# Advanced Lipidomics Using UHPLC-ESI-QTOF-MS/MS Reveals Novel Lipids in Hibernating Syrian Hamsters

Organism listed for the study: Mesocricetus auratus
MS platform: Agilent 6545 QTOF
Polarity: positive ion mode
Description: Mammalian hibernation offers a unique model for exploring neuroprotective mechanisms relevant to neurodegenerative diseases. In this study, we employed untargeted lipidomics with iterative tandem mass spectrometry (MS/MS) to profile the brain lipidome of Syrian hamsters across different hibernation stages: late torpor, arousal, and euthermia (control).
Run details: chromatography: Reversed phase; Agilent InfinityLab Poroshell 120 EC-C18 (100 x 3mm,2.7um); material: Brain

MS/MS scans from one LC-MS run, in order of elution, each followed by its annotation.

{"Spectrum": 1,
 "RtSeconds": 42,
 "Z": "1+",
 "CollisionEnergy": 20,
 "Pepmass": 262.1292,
 "peak_list": [[56.0476,56,"C3H6N+"],[60.0811,97,"C3H10N+"],[70.0649,41,"C4H8N+"],[81.0338,48,"C5H5O+"],[84.0442,60,"C4H6NO+"],[85.0280,100,"C4H5O2+"],[88.0397,58,"C3H6NO2+"],[94.0277,77,"C5H4NO+"],[96.0784,52],[97.0653,64,"C6H9O+"],[124.0752,59,"C7H10NO+"],[132.0790,39,"C9H10N+"],[140.0332,71,"C6H6NO3+"],[141.0554,39,"C7H9O3+"],[154.0839,42],[158.0439,56,"C6H8NO4+"],[162.0530,95,"C9H8NO2+"],[172.0729,58],[180.0658,69,"C9H10NO3+ loss of C2H10O3"],[180.1030,49,"C10H14NO2+ loss of CH6O4"],[216.1050,41],[232.0619,55]]}
Interpretation: Fragments are those of a acylcarnitine. Mass fits CAR 4:1;O2, C11H19NO6, as [M+H]+.

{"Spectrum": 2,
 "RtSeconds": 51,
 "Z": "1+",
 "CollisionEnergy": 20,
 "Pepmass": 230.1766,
 "peak_list": [[55.0548,25,"C4H7+"],[57.0699,50,"C4H9+"],[67.0528,4,"C5H7+"],[85.0414,12],[86.0607,20,"C4H8NO+"],[87.0445,34,"C4H7O2+"],[98.0615,22,"C5H8NO+"],[171.1392,100,"C10H19O2+ loss of C2H5NO"],[212.1671,14]]}
Interpretation: Level 4: C12H23NO3 | [M+H]+.

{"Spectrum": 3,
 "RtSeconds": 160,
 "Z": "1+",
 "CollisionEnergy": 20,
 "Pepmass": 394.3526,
 "peak_list": [[45.0328,28,"C2H5O+"],[59.0612,52],[69.0678,28],[71.0866,46,"C5H11+"],[85.0991,14],[89.0598,100],[108.0807,6],[111.1157,21,"C8H15+"],[133.0855,28],[146.0194,3],[148.9533,8],[151.0922,18],[177.1066,34],[195.0976,18],[195.1219,53,"C8H19O5+"],[284.8535,7],[358.3086,22]]}
Interpretation: Likely formula C21H44O5 ([M+NH4]+, ion C21H48NO5+). Class: Organooxygen compounds. Estimated probability 0.90.
Ranked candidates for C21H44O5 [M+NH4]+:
0.15 2-[2-[2-(2-tridecoxyethoxy)ethoxy]ethoxy]ethanol, CCCCCCCCCCCCCOCCOCCOCCOCCO
0.03 CCCCCCCCCCCC(C)OCCOCCOCCOCCO (in silico)
0.82 something else

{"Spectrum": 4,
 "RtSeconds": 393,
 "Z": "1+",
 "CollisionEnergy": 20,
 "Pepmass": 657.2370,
 "peak_list": [[71.0841,19,"C5H11+"],[103.0387,50,"C4H7O3+"],[126.0529,27,"C6H8NO2+"],[179.0315,18],[182.0442,67,"C8H8NO4+"],[186.0762,71,"C8H12NO4+"],[204.0887,65],[268.9479,26],[274.0919,100,"C11H16NO7+"],[275.0938,29],[292.1077,24],[306.9978,11],[366.9689,22],[392.9071,21],[436.1349,6],[451.0331,8,"C10H15N2O18+"],[459.2722,11],[534.0300,22],[580.9840,4],[657.2345,32,"C25H41N2O18+ precursor"]]}
Interpretation: Composition C25H41N2O18+; not identified further. Class: Organooxygen compounds. Estimated probability 0.95.
Ranked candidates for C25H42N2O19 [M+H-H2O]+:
0.11 Adgggg, CC(=O)NC1C(O)CC(OC2C(O)C(CO)OC(OC3C(O)C(CO)OC(O)C3NC(C)=O)C2O)(C(=O)O)OC1C(O)C(O)CO
0.06 CC(=O)NC1C(O)CC(OCC2OC(OC3C(O)C(CO)OC(O)C3NC(C)=O)C(O)C(O)C2O)(C(=O)O)OC1C(O)C(O)CO
0.83 something else

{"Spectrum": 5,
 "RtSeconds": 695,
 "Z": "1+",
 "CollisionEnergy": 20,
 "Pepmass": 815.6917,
 "peak_list": [[59.0609,10,"C2H7N2+"],[86.0966,3],[125.0001,3],[184.0729,100,"C5H15NO4P+"],[185.0766,10]]}
Interpretation: Likely formula C47H95N2O6P ([M+H]+, ion C47H96N2O6P+). Estimated probability 0.95.
